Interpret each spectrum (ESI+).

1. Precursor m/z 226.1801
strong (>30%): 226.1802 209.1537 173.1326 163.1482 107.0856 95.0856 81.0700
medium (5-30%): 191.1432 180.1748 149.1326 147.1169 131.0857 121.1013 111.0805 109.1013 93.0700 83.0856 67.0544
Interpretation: Ion formula C13H24NO2+; adduct and structure open. Estimated probability 0.99. RT = 7.1 min.
Assigned peaks: m/z 226.1802 precursor; m/z 209.1537 C13H21O2+ loss of NH3; m/z 191.1432 C13H19O+ loss of H2O + NH3; m/z 180.1748 C12H22N+ loss of CH2O2; m/z 173.1326 C13H17+ loss of 2 H2O + NH3; m/z 163.1482 C12H19+ loss of CH5NO2; m/z 149.1326 C11H17+ loss of C2H7NO2; m/z 147.1169 C11H15+ loss of C2H9NO2; m/z 131.0857 C10H11+ loss of C3H13NO2; m/z 121.1013 C9H13+; m/z 111.0805 C7H11O+; m/z 109.1013 C8H13+; m/z 107.0856 C8H11+; m/z 95.0856 C7H11+; m/z 93.0700 C7H9+; m/z 83.0856 C6H11+; m/z 81.0700 C6H9+; m/z 67.0544 C5H7+

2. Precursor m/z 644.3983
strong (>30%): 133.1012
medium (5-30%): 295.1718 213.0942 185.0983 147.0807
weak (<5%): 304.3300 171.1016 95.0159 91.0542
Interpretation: Unassigned. RT = 7.2 min

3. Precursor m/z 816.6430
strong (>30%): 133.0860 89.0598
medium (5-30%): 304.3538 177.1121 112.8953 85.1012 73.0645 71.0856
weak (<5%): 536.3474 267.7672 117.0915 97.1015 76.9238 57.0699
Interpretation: C42H90NO13+; most likely C42H86O13 as [M+NH4]+. No structure assigned. Likely class: Organooxygen compounds. Estimated probability 0.94. RT = 7.3 min.
Assigned peaks: m/z 177.1121 C8H17O4+; m/z 133.0860 C6H13O3+; m/z 117.0915 C6H13O2+; m/z 97.1015 C7H13+; m/z 89.0598 C4H9O2+; m/z 85.1012 C6H13+; m/z 73.0645 C4H9O+; m/z 71.0856 C5H11+; m/z 57.0699 C4H9+
Possible structures for C42H86O13 [M+NH4]+ (probability): CCCCCCCCCCCCCCCCCCOCCOCCOCCOCCOCCOCCOCCOCCOCCOCCOCCOCCO (0.49); not listed (0.51)

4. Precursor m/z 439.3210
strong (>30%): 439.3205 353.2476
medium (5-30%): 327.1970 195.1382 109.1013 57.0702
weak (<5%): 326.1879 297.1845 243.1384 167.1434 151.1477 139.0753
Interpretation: Ion formula C29H43O3+; adduct and structure open. Estimated probability 0.97. RT = 7.1 min.
Assigned peaks: m/z 439.3205 precursor; m/z 353.2476 C24H33O2+ loss of C5H10O; m/z 327.1970 C21H27O3+; m/z 195.1382 C12H19O2+; m/z 109.1013 C8H13+; m/z 57.0702 C4H9+

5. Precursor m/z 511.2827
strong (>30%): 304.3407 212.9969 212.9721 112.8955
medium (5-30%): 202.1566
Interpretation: Unassigned. RT = 7.2 min

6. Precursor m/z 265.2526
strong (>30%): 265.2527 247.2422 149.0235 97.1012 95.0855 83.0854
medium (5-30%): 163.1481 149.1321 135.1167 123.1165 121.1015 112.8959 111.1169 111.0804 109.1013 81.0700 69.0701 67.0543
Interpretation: Ion formula C18H33O+; adduct and structure open. Estimated probability 1.00. RT = 7.1 min.
Assigned peaks: m/z 265.2527 precursor; m/z 247.2422 C18H31+ loss of H2O; m/z 163.1481 C12H19+; m/z 149.1321 C11H17+; m/z 135.1167 C10H15+; m/z 123.1165 C9H15+; m/z 121.1015 C9H13+; m/z 111.1169 C8H15+; m/z 111.0804 C7H11O+; m/z 109.1013 C8H13+; m/z 97.1012 C7H13+; m/z 95.0855 C7H11+; m/z 83.0854 C6H11+; m/z 81.0700 C6H9+; m/z 69.0701 C5H9+; m/z 67.0543 C5H7+

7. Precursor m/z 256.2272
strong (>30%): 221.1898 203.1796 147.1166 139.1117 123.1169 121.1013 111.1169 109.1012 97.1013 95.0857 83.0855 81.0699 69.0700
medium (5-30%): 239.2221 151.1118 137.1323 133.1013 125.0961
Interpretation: Ion formula C15H30NO2+; adduct and structure open. Estimated probability 0.99. RT = 7.1 min.
Assigned peaks: m/z 221.1898 C15H25O+ loss of H2O + NH3; m/z 203.1796 C15H23+ loss of 2 H2O + NH3; m/z 139.1117 C9H15O+; m/z 137.1323 C10H17+; m/z 133.1013 C10H13+; m/z 125.0961 C8H13O+; m/z 123.1169 C9H15+; m/z 121.1013 C9H13+; m/z 111.1169 C8H15+; m/z 109.1012 C8H13+; m/z 97.1013 C7H13+; m/z 95.0857 C7H11+; m/z 83.0855 C6H11+; m/z 81.0699 C6H9+; m/z 69.0700 C5H9+

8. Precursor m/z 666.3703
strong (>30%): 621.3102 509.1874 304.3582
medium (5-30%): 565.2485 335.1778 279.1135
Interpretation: Not annotated. RT = 7.3 min

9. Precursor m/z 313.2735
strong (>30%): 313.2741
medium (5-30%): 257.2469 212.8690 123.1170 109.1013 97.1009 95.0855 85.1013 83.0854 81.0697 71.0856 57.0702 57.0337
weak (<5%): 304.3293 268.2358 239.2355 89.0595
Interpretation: Ion formula C19H37O3+; adduct and structure open. Likely class: Glycerolipids. Estimated probability 1.00. RT = 7.1 min.
Assigned peaks: m/z 313.2741 precursor; m/z 257.2469 C16H33O2+ loss of C3H4O; m/z 123.1170 C9H15+; m/z 109.1013 C8H13+; m/z 97.1009 C7H13+; m/z 95.0855 C7H11+; m/z 85.1013 C6H13+; m/z 83.0854 C6H11+; m/z 81.0697 C6H9+; m/z 71.0856 C5H11+; m/z 57.0702 C4H9+; m/z 57.0337 C3H5O+

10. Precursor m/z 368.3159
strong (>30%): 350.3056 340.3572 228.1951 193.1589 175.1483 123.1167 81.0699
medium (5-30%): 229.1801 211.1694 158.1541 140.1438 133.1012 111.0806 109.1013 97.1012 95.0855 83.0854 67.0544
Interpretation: Ion formula C22H42NO3+; adduct and structure open. Estimated probability 0.98. RT = 7.1 min.
Assigned peaks: m/z 350.3056 C22H40NO2+ loss of H2O; m/z 229.1801 C13H25O3+; m/z 228.1951 C13H26NO2+; m/z 211.1694 C13H23O2+; m/z 193.1589 C13H21O+; m/z 175.1483 C13H19+; m/z 158.1541 C9H20NO+; m/z 140.1438 C9H18N+; m/z 133.1012 C10H13+; m/z 123.1167 C9H15+; m/z 111.0806 C7H11O+; m/z 109.1013 C8H13+; m/z 97.1012 C7H13+; m/z 95.0855 C7H11+; m/z 83.0854 C6H11+; m/z 81.0699 C6H9+; m/z 67.0544 C5H7+

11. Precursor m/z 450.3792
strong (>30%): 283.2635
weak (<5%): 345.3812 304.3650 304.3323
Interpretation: Unassigned. RT = 7.2 min

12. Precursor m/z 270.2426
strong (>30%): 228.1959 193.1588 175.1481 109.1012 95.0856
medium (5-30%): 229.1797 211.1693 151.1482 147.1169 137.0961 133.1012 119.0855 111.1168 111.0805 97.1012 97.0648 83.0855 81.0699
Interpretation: Ion formula C16H32NO2+; adduct and structure open. Estimated probability 0.90. RT = 7.1 min.
Assigned peaks: m/z 228.1959 C13H26NO2+ loss of C3H6; m/z 211.1693 C13H23O2+ loss of C3H9N; m/z 193.1588 C13H21O+ loss of C3H11NO; m/z 175.1481 C13H19+ loss of C3H13NO2; m/z 151.1482 C11H19+; m/z 147.1169 C11H15+; m/z 137.0961 C9H13O+; m/z 133.1012 C10H13+; m/z 119.0855 C9H11+; m/z 111.1168 C8H15+; m/z 111.0805 C7H11O+; m/z 109.1012 C8H13+; m/z 97.1012 C7H13+; m/z 97.0648 C6H9O+; m/z 95.0856 C7H11+; m/z 83.0855 C6H11+; m/z 81.0699 C6H9+

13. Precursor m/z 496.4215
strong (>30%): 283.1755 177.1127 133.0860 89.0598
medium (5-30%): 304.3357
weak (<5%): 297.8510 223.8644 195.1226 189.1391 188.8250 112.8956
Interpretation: C26H58NO7+; most likely C26H54O7 as [M+NH4]+. No structure assigned. Likely class: Organooxygen compounds. Estimated probability 0.91. RT = 7.0 min.
Assigned peaks: m/z 283.1755 C12H27O7+
Possible structures for C26H54O7 [M+NH4]+ (probability): 3,6,9,12,15,18-Hexaoxadotriacontan-1-ol, CCCCCCCCCCCCCCOCCOCCOCCOCCOCCOCCO (0.30); CCCCCCCCCCCCC(C)OCCOCCOCCOCCOCCOCCO (in silico) (0.07); not listed (0.63)

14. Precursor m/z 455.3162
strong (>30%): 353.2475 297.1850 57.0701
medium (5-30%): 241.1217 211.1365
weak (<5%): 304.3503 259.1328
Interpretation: Tentative composition C29H43O4+. Estimated probability 0.53. RT = 7.3 min.
Assigned peaks: m/z 353.2475 C24H33O2+; m/z 297.1850 C20H25O2+; m/z 259.1328 C16H19O3+; m/z 241.1217 C16H17O2+; m/z 57.0701 C4H9+

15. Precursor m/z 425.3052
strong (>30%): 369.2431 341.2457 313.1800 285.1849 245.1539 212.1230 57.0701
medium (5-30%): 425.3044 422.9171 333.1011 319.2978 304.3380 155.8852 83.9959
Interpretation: Ion formula C28H41O3+; adduct and structure open. Estimated probability 0.93. RT = 7.3 min.
Assigned peaks: m/z 425.3044 precursor; m/z 369.2431 C24H33O3+ loss of C4H8; m/z 313.1800 C20H25O3+; m/z 285.1849 C19H25O2+; m/z 245.1539 C16H21O2+; m/z 57.0701 C4H9+

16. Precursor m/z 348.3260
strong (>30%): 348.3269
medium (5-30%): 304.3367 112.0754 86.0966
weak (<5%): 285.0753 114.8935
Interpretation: Ion formula C23H42NO+; adduct and structure open. Likely class: Piperidines. Estimated probability 1.00. RT = 7.0 min.
Assigned peaks: m/z 348.3269 precursor; m/z 112.0754 C6H10NO+; m/z 86.0966 C5H12N+

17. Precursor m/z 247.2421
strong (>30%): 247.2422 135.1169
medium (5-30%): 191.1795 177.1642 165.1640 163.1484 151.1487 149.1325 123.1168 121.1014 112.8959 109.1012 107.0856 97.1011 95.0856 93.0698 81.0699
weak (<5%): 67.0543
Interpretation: Ion formula C18H31+; adduct and structure open. Estimated probability 1.00. RT = 7.1 min.
Assigned peaks: m/z 247.2422 precursor; m/z 191.1795 C14H23+ loss of C4H8; m/z 177.1642 C13H21+ loss of C5H10; m/z 165.1640 C12H21+ loss of C6H10; m/z 163.1484 C12H19+ loss of C6H12; m/z 151.1487 C11H19+ loss of C7H12; m/z 149.1325 C11H17+ loss of C7H14; m/z 135.1169 C10H15+; m/z 123.1168 C9H15+; m/z 121.1014 C9H13+; m/z 109.1012 C8H13+; m/z 107.0856 C8H11+; m/z 97.1011 C7H13+; m/z 95.0856 C7H11+; m/z 93.0698 C7H9+; m/z 81.0699 C6H9+; m/z 67.0543 C5H7+

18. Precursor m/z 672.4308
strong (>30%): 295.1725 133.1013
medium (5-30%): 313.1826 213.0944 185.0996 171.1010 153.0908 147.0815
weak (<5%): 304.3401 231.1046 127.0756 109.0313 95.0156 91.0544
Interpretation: Unknown. RT = 7.2 min

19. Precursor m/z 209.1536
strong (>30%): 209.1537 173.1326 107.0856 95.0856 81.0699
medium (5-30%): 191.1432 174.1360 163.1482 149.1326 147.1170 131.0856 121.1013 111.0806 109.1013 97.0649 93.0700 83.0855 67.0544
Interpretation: Ion formula C13H21O2+; adduct and structure open. Estimated probability 1.00. RT = 7.1 min.
Assigned peaks: m/z 209.1537 precursor; m/z 191.1432 C13H19O+ loss of H2O; m/z 173.1326 C13H17+ loss of 2 H2O; m/z 163.1482 C12H19+ loss of CH2O2; m/z 149.1326 C11H17+ loss of C2H4O2; m/z 147.1170 C11H15+ loss of C2H6O2; m/z 131.0856 C10H11+ loss of C3H10O2; m/z 121.1013 C9H13+ loss of C4H8O2; m/z 111.0806 C7H11O+ loss of C6H10O; m/z 109.1013 C8H13+; m/z 107.0856 C8H11+; m/z 97.0649 C6H9O+; m/z 95.0856 C7H11+; m/z 93.0700 C7H9+; m/z 83.0855 C6H11+; m/z 81.0699 C6H9+; m/z 67.0544 C5H7+

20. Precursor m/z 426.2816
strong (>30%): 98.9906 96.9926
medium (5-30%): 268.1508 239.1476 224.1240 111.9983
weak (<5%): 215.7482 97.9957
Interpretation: Not annotated. RT = 7.1 min

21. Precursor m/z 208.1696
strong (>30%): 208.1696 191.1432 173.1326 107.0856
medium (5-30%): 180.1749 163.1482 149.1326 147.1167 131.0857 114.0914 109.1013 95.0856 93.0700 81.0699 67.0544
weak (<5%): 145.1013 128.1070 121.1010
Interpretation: Ion formula C13H22NO+; adduct and structure open. Estimated probability 0.99. RT = 7.1 min.
Assigned peaks: m/z 208.1696 precursor; m/z 191.1432 C13H19O+ loss of NH3; m/z 180.1749 C12H22N+ loss of CO; m/z 173.1326 C13H17+ loss of H2O + NH3; m/z 163.1482 C12H19+ loss of CH3NO; m/z 149.1326 C11H17+ loss of C2H5NO; m/z 147.1167 C11H15+ loss of C2H7NO; m/z 145.1013 C11H13+ loss of C2H9NO; m/z 131.0857 C10H11+ loss of C3H11NO; m/z 128.1070 C7H14NO+ loss of C6H8; m/z 121.1010 C9H13+ loss of C4H9NO; m/z 114.0914 C6H12NO+ loss of C7H10; m/z 109.1013 C8H13+ loss of C5H9NO; m/z 107.0856 C8H11+; m/z 95.0856 C7H11+; m/z 93.0700 C7H9+; m/z 81.0699 C6H9+; m/z 67.0544 C5H7+

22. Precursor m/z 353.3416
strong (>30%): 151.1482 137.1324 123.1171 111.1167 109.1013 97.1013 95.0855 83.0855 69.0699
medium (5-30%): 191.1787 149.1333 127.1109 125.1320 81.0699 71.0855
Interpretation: C23H45O2+; most likely C23H44O2 as [M+H]+. No structure assigned. Estimated probability 0.87. RT = 7.1 min.
Assigned peaks: m/z 191.1787 C14H23+; m/z 151.1482 C11H19+; m/z 149.1333 C11H17+; m/z 137.1324 C10H17+; m/z 127.1109 C8H15O+; m/z 125.1320 C9H17+; m/z 123.1171 C9H15+; m/z 111.1167 C8H15+; m/z 109.1013 C8H13+; m/z 97.1013 C7H13+; m/z 95.0855 C7H11+; m/z 83.0855 C6H11+; m/z 81.0699 C6H9+; m/z 71.0855 C5H11+; m/z 69.0699 C5H9+

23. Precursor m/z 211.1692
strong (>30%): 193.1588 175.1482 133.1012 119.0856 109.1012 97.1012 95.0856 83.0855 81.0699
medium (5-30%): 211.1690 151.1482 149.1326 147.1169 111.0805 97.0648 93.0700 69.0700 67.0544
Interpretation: Ion formula C13H23O2+; adduct and structure open. Estimated probability 1.00. RT = 7.1 min.
Assigned peaks: m/z 211.1690 precursor; m/z 193.1588 C13H21O+ loss of H2O; m/z 175.1482 C13H19+ loss of 2 H2O; m/z 151.1482 C11H19+ loss of C2H4O2; m/z 149.1326 C11H17+ loss of C2H6O2; m/z 147.1169 C11H15+ loss of C2H8O2; m/z 133.1012 C10H13+ loss of C3H10O2; m/z 111.0805 C7H11O+; m/z 109.1012 C8H13+; m/z 97.1012 C7H13+; m/z 97.0648 C6H9O+; m/z 95.0856 C7H11+; m/z 93.0700 C7H9+; m/z 83.0855 C6H11+; m/z 81.0699 C6H9+; m/z 69.0700 C5H9+; m/z 67.0544 C5H7+

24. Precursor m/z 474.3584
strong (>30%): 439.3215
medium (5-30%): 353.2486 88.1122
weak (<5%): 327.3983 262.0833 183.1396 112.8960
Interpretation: C29H48NO4+; most likely C29H44O4 as [M+NH4]+. No structure assigned. Estimated probability 0.92. RT = 7.1 min.
Assigned peaks: m/z 439.3215 C29H43O3+ loss of H2O + NH3

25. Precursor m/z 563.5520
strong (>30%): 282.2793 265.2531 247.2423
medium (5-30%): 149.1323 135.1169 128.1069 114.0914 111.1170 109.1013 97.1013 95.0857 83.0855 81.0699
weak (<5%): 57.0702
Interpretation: Ion formula C36H71N2O2+; adduct and structure open. Likely class: Fatty Acyls. Estimated probability 1.00. RT = 7.1 min.
Assigned peaks: m/z 282.2793 C18H36NO+; m/z 265.2531 C18H33O+; m/z 247.2423 C18H31+; m/z 149.1323 C11H17+; m/z 135.1169 C10H15+; m/z 128.1069 C7H14NO+; m/z 114.0914 C6H12NO+; m/z 111.1170 C8H15+; m/z 109.1013 C8H13+; m/z 97.1013 C7H13+; m/z 95.0857 C7H11+; m/z 83.0855 C6H11+; m/z 81.0699 C6H9+

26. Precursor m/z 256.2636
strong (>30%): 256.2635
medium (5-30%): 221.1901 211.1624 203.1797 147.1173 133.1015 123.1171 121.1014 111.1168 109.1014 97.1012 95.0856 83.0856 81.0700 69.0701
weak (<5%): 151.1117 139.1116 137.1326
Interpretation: Ion formula C16H34NO+; adduct and structure open. Estimated probability 1.00. RT = 7.2 min.
Assigned peaks: m/z 256.2635 precursor; m/z 139.1116 C9H15O+; m/z 137.1326 C10H17+; m/z 123.1171 C9H15+; m/z 121.1014 C9H13+; m/z 111.1168 C8H15+; m/z 109.1014 C8H13+; m/z 97.1012 C7H13+; m/z 95.0856 C7H11+; m/z 83.0856 C6H11+; m/z 81.0700 C6H9+; m/z 69.0701 C5H9+

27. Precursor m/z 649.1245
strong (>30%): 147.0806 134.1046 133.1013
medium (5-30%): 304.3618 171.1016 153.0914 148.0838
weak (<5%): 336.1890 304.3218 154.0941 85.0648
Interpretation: No annotation. RT = 7.2 min

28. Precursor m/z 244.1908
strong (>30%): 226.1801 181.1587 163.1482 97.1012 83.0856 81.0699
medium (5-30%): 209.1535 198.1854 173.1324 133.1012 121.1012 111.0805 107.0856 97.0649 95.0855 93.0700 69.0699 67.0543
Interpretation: Level 3: related to the [M+H]+ ion of Brassylic acid, O=C(O)CCCCCCCCCCCC(=O)O, with +HN -O (-0.9840 Da). (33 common, 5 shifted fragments) That gives C13H25NO3 ([M+H]+). Suggests O replaced by NH (such as acid to amide). The link is tentative. RT = 7.1 min.
Assigned peaks: m/z 226.1801 C13H24NO2+ loss of H2O; m/z 209.1535 C13H21O2+ loss of H2O + NH3; m/z 198.1854 C12H24NO+ loss of CH2O2; m/z 181.1587 C12H21O+ loss of CH5NO2; m/z 173.1324 C13H17+ loss of H9NO3; m/z 163.1482 C12H19+ loss of CH7NO3; m/z 121.1012 C9H13+; m/z 111.0805 C7H11O+; m/z 107.0856 C8H11+; m/z 97.1012 C7H13+; m/z 97.0649 C6H9O+; m/z 95.0855 C7H11+; m/z 93.0700 C7H9+; m/z 83.0856 C6H11+; m/z 81.0699 C6H9+; m/z 69.0699 C5H9+; m/z 67.0543 C5H7+

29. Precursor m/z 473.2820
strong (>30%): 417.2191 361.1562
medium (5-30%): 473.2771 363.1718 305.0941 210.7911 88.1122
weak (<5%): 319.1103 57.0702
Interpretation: C28H42O4P+; most likely C28H41O4P as [M+H]+. No structure assigned. Likely class: Organic phosphoric acids and derivatives. Estimated probability 0.91. RT = 7.2 min.
Assigned peaks: m/z 473.2771 precursor; m/z 417.2191 C24H34O4P+ loss of C4H8; m/z 363.1718 C20H28O4P+; m/z 361.1562 C20H26O4P+; m/z 319.1103 C17H20O4P+; m/z 305.0941 C16H18O4P+; m/z 57.0702 C4H9+
Possible structures for C28H41O4P [M+H]+ (probability): CC(C)(C)c1cc2c(c(C(C)(C)C)c1)OP(=O)(O)Oc1c-2cc(C(C)(C)C)cc1C(C)(C)C (0.49); CCCc1cc2c(c(C(C)(C)C)c1)OP(=O)(O)Oc1c(cc(CCC)cc1C(C)(C)C)CC2 (0.03); not listed (0.48)

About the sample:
Organism or sample type: Komagataella phaffii
Acquired on: Q Exactive HF
Study design: Lipidomics of the yeast Komagataella phaffii was used as a benchmark material to validate lipid class quantification. Six replicate data-dependent runs were acquired with two-dimensional HILIC and reverse-phase LC-MS/MS in positive ion mode. There are no experimental groups to compare.
This injection: method: 2D HILIC-RP LC-MS/MS, positive mode, Q Exactive HF, data-dependent; material: yeast cells lipid extract
Dataset: Komagataella phaffii lipids 2D RP HILIC
Keywords: yeast, RP, HILIC, lipids
Repository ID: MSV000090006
